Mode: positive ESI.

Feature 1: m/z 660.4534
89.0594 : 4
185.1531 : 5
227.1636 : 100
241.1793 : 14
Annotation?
No confident match or formula. Retention 8.5 min.

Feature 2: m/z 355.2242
57.0696 : 23 "C4H9+"
71.0852 : 38 "C5H11+"
73.0644 : 6 "C4H9O+"
85.1008 : 36 "C6H13+"
89.0593 : 72 "C4H9O2+"
97.1008 : 7 "C7H13+"
98.9837 : 96 "H4O4P+"
111.1164 : 4 "C8H15+"
116.9943 : 7
124.9994 : 26 "C2H6O4P+"
169.0257 : 10 "C4H10O5P+"
187.0362 : 100 "C4H12O6P+"
355.2259 : 4 "C16H36O6P+ (precursor)"
Annotation?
Ion C16H36O6P+, likely [M+H]+ of C16H35O6P; structure open. Class: Organic phosphoric acids and derivatives. Confidence 0.99. Retention 9.1 min.
Possible structures for C16H35O6P [M+H]+ (probability): 2-(2-dodecoxyethoxy)ethyl dihydrogen phosphate, CCCCCCCCCCCCOCCOCCOP(=O)(O)O: 46% | not listed: 54%

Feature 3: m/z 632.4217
89.0593 : 7 "C4H9O2+"
133.0853 : 6
199.1322 : 100 "C11H19O3+"
213.1478 : 13 "C12H21O3+"
504.2860 : 14
Which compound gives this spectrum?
Ion C29H62NO13+, likely [M+NH4]+ of C29H58O13; structure open. Confidence 0.90. Retention 7.4 min.

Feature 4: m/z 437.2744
89.0592 : 4 "C4H9O2+"
243.1582 : 100 "C13H23O4+"
287.1847 : 7 "C15H27O5+"
Identity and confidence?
Ion C21H41O9+; neutral C21H40O9, RDBE 2; structure open. Retention 6.8 min.

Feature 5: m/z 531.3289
57.0695 : 13 "C4H9+"
71.0851 : 22 "C5H11+"
85.1007 : 24 "C6H13+"
89.0592 : 38 "C4H9O2+"
124.9993 : 100 "C2H6O4P+"
133.0854 : 40
143.0099 : 5 "C2H8O5P+"
169.0255 : 82 "C4H10O5P+"
177.1116 : 15
187.0360 : 5 "C4H12O6P+"
213.0517 : 22 "C6H14O6P+"
231.0622 : 11 "C6H16O7P+"
257.0778 : 18 "C8H18O7P+"
275.0883 : 9 "C8H20O8P+"
301.1036 : 8 "C10H22O8P+"
319.1142 : 7 "C10H24O9P+"
363.1404 : 25 "C12H28O10P+"
531.3273 : 11 "C24H52O10P+ (precursor)"
What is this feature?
Ion C24H52O10P+, likely [M+H]+ of C24H51O10P; structure open. Class: Organic phosphoric acids and derivatives. Confidence 0.97. Retention 9.1 min.
Possible structures for C24H51O10P [M+H]+ (probability): CCCCCCCCCCCCOCCOCCOCCOCCOCCOCCOP(=O)(O)O (in silico): 21% | not listed: 79%

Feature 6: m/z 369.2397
57.0695 : 6 "C4H9+"
71.0851 : 13 "C5H11+"
85.1007 : 11 "C6H13+"
89.0592 : 19 "C4H9O2+"
98.9836 : 58 "H4O4P+"
116.9942 : 5
124.9993 : 6 "C2H6O4P+"
187.0360 : 100 "C4H12O6P+"
188.0394 : 4
What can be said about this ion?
Ion C17H38O6P+, likely [M+H]+ of C17H37O6P; structure open. Class: Organic phosphoric acids and derivatives. Confidence 0.93. Retention 9.2 min.
Possible structures for C17H37O6P [M+H]+ (probability): 2-(2-tridecoxyethoxy)ethyl dihydrogen phosphate, CCCCCCCCCCCCCOCCOCCOP(=O)(O)O: 23% | 2-[2-(11-methyldodecoxy)ethoxy]ethyl dihydrogen phosphate, CC(C)CCCCCCCCCCOCCOCCOP(=O)(O)O: 13% | not listed: 64%

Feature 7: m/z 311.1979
57.0695 : 49 "C4H9+"
71.0851 : 85 "C5H11+"
85.1007 : 79 "C6H13+"
98.9837 : 100 "H4O4P+"
99.1164 : 5 "C7H15+"
116.9943 : 8
124.9995 : 6 "C2H6O4P+"
143.0100 : 89 "C2H8O5P+"
Identity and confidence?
Ion C14H32O5P+, likely [M+H]+ of C14H31O5P; structure open. Class: Organic phosphoric acids and derivatives. Confidence 0.92. Retention 8.9 min.

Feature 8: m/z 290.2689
74.0597 : 1 "C3H8NO+"
118.0858 : 1 "C5H12NO2+"
122.0808 : 4 "C4H12NO3+"
242.2473 : 12 "C15H32NO+ loss of CH4O2"
243.2506 : 2
272.2578 : 1 "C16H34NO2+ loss of H2O"
290.2682 : 100 "C16H36NO3+ (precursor)"
Which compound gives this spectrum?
Ion C16H36NO3+, likely [M+H]+ of C16H35NO3; structure open. Class: Organonitrogen compounds. Confidence 0.79. Retention 7.6 min.
Possible structures for C16H35NO3 [M+H]+ (probability): N,N-bis(2-hydroxyethyl)dodecan-1-amine oxide, CCCCCCCCCCCC[N+]([O-])(CCO)CCO: 46% | not listed: 54%

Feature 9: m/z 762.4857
89.0592 : 15 "C4H9O2+"
133.0854 : 15
243.1584 : 100 "C13H23O4+"
269.1744 : 6 "C15H25O4+"
287.1846 : 19 "C15H27O5+"
331.2107 : 12 "C17H31O6+"
Best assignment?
Ion C35H72NO16+, likely [M+NH4]+ of C35H68O16; structure open. Confidence 0.94. Retention 7.1 min.
Possible structures for C35H68O16 [M+NH4]+ (probability): O=C(O)CCCCCCCCCC(=O)OCCOCCOCCOCCOCCOCCOCCOCCOCCOCCOCCOCCO (in silico): 19% | not listed: 81%

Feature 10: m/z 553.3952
71.0852 : 6 "C5H11+"
85.1008 : 6 "C6H13+"
89.0592 : 20 "C4H9O2+"
133.0853 : 18
227.1999 : 100 "C14H27O2+"
473.3422 : 8
Annotation?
Ion C28H57O10+, likely [M+H]+ of C28H56O10; structure open. Confidence 0.95. Retention 10.0 min.
Possible structures for C28H56O10 [M+H]+ (probability): CCCCCCCCCCCC(=O)OCCOCCOCCOCCOCCOCCOCCOCCO: 46% | not listed: 54%

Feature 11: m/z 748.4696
89.0592 : 17 "C4H9O2+"
133.0854 : 15
229.1427 : 100 "C12H21O4+"
255.1583 : 5 "C14H23O4+"
273.1686 : 23 "C14H25O5+"
317.1946 : 14 "C16H29O6+"
What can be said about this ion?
Ion C34H70NO16+, likely [M+NH4]+ of C34H66O16; structure open. Confidence 0.94. Retention 6.7 min.
Possible structures for C34H66O16 [M+NH4]+ (probability): O=C(O)CCCCCCCCC(=O)OCCOCCOCCOCCOCCOCCOCCOCCOCCOCCOCCOCCO (in silico): 9% | O=C(CCCCCCCCC(=O)OCCOCCOCCOCCOCCOCCO)OCCOCCOCCOCCOCCOCCO (in silico): 7% | not listed: 84%

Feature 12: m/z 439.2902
89.0592 : 13 "C4H9O2+"
133.0854 : 15
171.1374 : 100 "C10H19O2+"
172.1407 : 10
Annotation?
Ion C21H43O9+, likely [M+H]+ of C21H42O9; structure open. Class: Glycerolipids. Confidence 0.97. Retention 7.7 min.

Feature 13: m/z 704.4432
89.0592 : 13 "C4H9O2+"
133.0855 : 14
229.1428 : 100 "C12H21O4+"
255.1584 : 5 "C14H23O4+"
273.1689 : 24 "C14H25O5+"
317.1948 : 12 "C16H29O6+"
Best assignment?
Ion C32H66NO15+, likely [M+NH4]+ of C32H62O15; structure open. Confidence 0.94. Retention 6.6 min.
Possible structures for C32H62O15 [M+NH4]+ (probability): O=C(O)CCCCCCCCC(=O)OCCOCCOCCOCCOCCOCCOCCOCCOCCOCCOCCO (in silico): 12% | O=C(CCCCCCCCC(=O)OCCOCCOCCOCCOCCOCCO)OCCOCCOCCOCCOCCO (in silico): 4% | not listed: 84%

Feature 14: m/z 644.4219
89.0590 : 8 "C4H9O2+"
133.0852 : 8
213.1481 : 18 "C12H21O3+"
215.1269 : 7 "C11H19O4+"
229.1426 : 100 "C12H21O4+"
What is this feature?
Ion C30H62NO13+, likely [M+NH4]+ of C30H58O13; structure open. Confidence 0.94. Retention 7.2 min.

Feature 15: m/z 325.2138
57.0695 : 24 "C4H9+"
71.0850 : 48 "C5H11+"
85.1006 : 41 "C6H13+"
98.9836 : 72 "H4O4P+"
116.9941 : 6
143.0098 : 100 "C2H8O5P+"
Identity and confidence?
Ion C15H34O5P+, likely [M+H]+ of C15H33O5P; structure open. Class: Organic phosphoric acids and derivatives. Confidence 0.97. Retention 8.9 min.
Possible structures for C15H33O5P [M+H]+ (probability): 2-hydroxyethyl tridecyl hydrogen phosphate, CCCCCCCCCCCCCOP(=O)(O)OCCO: 19% | 2-tridecoxyethyl dihydrogen phosphate, CCCCCCCCCCCCCOCCOP(=O)(O)O: 6% | not listed: 75%

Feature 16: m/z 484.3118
89.0592 : 8 "C4H9O2+"
133.0859 : 6
183.1372 : 19 "C11H19O2+"
215.1279 : 5 "C11H19O4+"
229.1424 : 100 "C12H21O4+"
259.1544 : 5
Best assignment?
Ion C22H46NO10+, likely [M+NH4]+ of C22H42O10; structure open. Confidence 0.92. Retention 7.0 min.
Possible structures for C22H42O10 [M+NH4]+ (probability): bis[2-[2-(2-hydroxyethoxy)ethoxy]ethyl] decanedioate, O=C(CCCCCCCCC(=O)OCCOCCOCCO)OCCOCCOCCO: 20% | O=C(O)CCCCCCCCC(=O)OCCOCCOCCOCCOCCOCCO (in silico): 14% | not listed: 66%

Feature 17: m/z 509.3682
227.1997 : 100 "C14H27O2+"
241.2159 : 11 "C15H29O2+"
323.0862 : 18
367.2790 : 12
423.3514 : 5
429.3165 : 62
Best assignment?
Ion C26H53O9+, likely [M+H]+ of C26H52O9; structure open. Confidence 0.96. Retention 9.6 min.
Possible structures for C26H52O9 [M+H]+ (probability): CCCCCCCCCCCC(=O)OCCOCCOCCOCCOCCOCCOCCO: 46% | not listed: 54%

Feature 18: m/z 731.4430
89.0591 : 11 "C4H9O2+"
133.0850 : 10
139.1105 : 4 "C9H15O+"
229.1426 : 100 "C12H21O4+"
255.1596 : 6
273.1681 : 18 "C14H25O5+"
317.1930 : 9
Best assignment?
Ion formula C34H67O16+; adduct and structure open. Another ion of the same compound would help confirm this. Confidence 0.94. Retention 6.7 min.

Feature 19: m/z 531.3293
57.0695 : 10 "C4H9+"
71.0851 : 17 "C5H11+"
85.1007 : 15 "C6H13+"
89.0592 : 51 "C4H9O2+"
124.9993 : 100 "C2H6O4P+"
133.0854 : 28
143.0099 : 4 "C2H8O5P+"
169.0255 : 69 "C4H10O5P+"
177.1117 : 10
187.0360 : 5 "C4H12O6P+"
213.0517 : 16 "C6H14O6P+"
231.0622 : 7 "C6H16O7P+"
257.0778 : 12 "C8H18O7P+"
275.0884 : 5 "C8H20O8P+"
301.1040 : 5 "C10H22O8P+"
319.1143 : 4 "C10H24O9P+"
363.1404 : 7 "C12H28O10P+"
531.3238 : 5 "C24H52O10P+ (precursor)"
Annotation?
Ion C24H52O10P+, likely [M+H]+ of C24H51O10P; structure open. Class: Organic phosphoric acids and derivatives. Confidence 0.97. Retention 9.5 min.
Possible structures for C24H51O10P [M+H]+ (probability): CCCCCCCCCCCCOCCOCCOCCOCCOCCOCCOP(=O)(O)O (in silico): 21% | not listed: 79%

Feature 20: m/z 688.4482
89.0592 : 14 "C4H9O2+"
133.0854 : 14
229.1428 : 100 "C12H21O4+"
255.1585 : 4 "C14H23O4+"
273.1689 : 24 "C14H25O5+"
317.1949 : 17 "C16H29O6+"
361.2179 : 4
What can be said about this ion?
Ion C32H66NO14+, likely [M+NH4]+ of C32H62O14; structure open. Class: Fatty Acyls. Confidence 0.98. Retention 6.6 min.

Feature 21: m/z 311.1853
209.1167 : 56 "C12H17O3+"
227.2000 : 4 "C14H27O2+ loss of C3O3"
237.1115 : 100 "C13H17O4+ loss of C4H10O"
238.1148 : 6
255.1220 : 15 "C13H19O5+ loss of C4H8"
What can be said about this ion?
Ion formula probably C17H27O5+. Confidence 0.83. Retention 8.1 min.

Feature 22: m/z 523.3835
89.0591 : 12 "C4H9O2+"
101.0590 : 10 "C5H9O2+"
133.0855 : 6
145.0851 : 5 "C7H13O3+"
183.1734 : 5 "C12H23O+"
227.1996 : 63 "C14H27O2+"
241.2151 : 100 "C15H29O2+"
323.0850 : 26
443.3322 : 54
What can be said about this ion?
Ion C27H55O9+, likely [M+H]+ of C27H54O9; structure open. Confidence 0.91. Retention 9.9 min.
Possible structures for C27H54O9 [M+H]+ (probability): CCCCCCCCCCCC(=O)OCCOCCOCCOCCOCCOCCOCCOC: 27% | not listed: 73%

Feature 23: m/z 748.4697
89.0592 : 10 "C4H9O2+"
133.0855 : 12
215.1281 : 5
229.1427 : 100 "C12H21O4+"
What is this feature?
Ion C34H70NO16+, likely [M+NH4]+ of C34H66O16; structure open. Confidence 0.96. Retention 7.3 min.
Possible structures for C34H66O16 [M+NH4]+ (probability): COC(=O)CCCCCCCC(=O)OCCOCCOCCOCCOCCOCCOCCOCCOCCOCCOCCOCCO (in silico): 9% | O=C(O)CCCCCCCCC(=O)OCCOCCOCCOCCOCCOCCOCCOCCOCCOCCOCCOCCO (in silico): 3% | not listed: 88%

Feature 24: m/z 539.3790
89.0592 : 11 "C4H9O2+"
133.0854 : 15
227.1998 : 100 "C14H27O2+"
Which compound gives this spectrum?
Ion formula probably C27H55O10+. Class: Glycerolipids. Confidence 0.77. Retention 9.5 min.

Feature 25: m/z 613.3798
89.0593 : 7 "C4H9O2+"
133.0856 : 6
229.1426 : 5 "C12H21O4+"
243.1583 : 100 "C13H23O4+"
243.1913 : 11
Which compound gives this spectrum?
Ion formula C29H57O13+; adduct and structure open. Another ion of the same compound would help confirm this. Confidence 0.96. Retention 7.7 min.

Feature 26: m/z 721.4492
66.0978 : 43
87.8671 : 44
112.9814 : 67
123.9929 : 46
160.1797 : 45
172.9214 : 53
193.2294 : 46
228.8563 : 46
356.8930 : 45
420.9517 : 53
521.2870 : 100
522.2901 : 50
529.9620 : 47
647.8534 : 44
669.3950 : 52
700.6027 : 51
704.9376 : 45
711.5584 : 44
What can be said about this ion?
No annotation. Retention 9.9 min.

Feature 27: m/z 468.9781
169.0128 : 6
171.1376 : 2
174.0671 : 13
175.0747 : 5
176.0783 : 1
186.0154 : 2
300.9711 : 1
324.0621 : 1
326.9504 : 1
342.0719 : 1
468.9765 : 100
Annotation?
Unknown. Retention 7.0 min.

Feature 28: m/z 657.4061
89.0593 : 14 "C4H9O2+"
133.0855 : 10
243.1584 : 100 "C13H23O4+"
287.1845 : 17 "C15H27O5+"
331.2113 : 6 "C17H31O6+"
Annotation?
Ion formula C31H61O14+; adduct and structure open. Another ion of the same compound would help confirm this. Confidence 0.92. Retention 7.1 min.

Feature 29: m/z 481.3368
89.0592 : 5 "C4H9O2+"
199.1687 : 100 "C12H23O2+"
227.1999 : 42 "C14H27O2+"
Which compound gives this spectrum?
Ion C24H49O9+; neutral C24H48O9, RDBE 1; structure open. Retention 9.1 min.

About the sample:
Source given for the study: environmental samples
Instrument: LTQ Orbitrap Elite
Material: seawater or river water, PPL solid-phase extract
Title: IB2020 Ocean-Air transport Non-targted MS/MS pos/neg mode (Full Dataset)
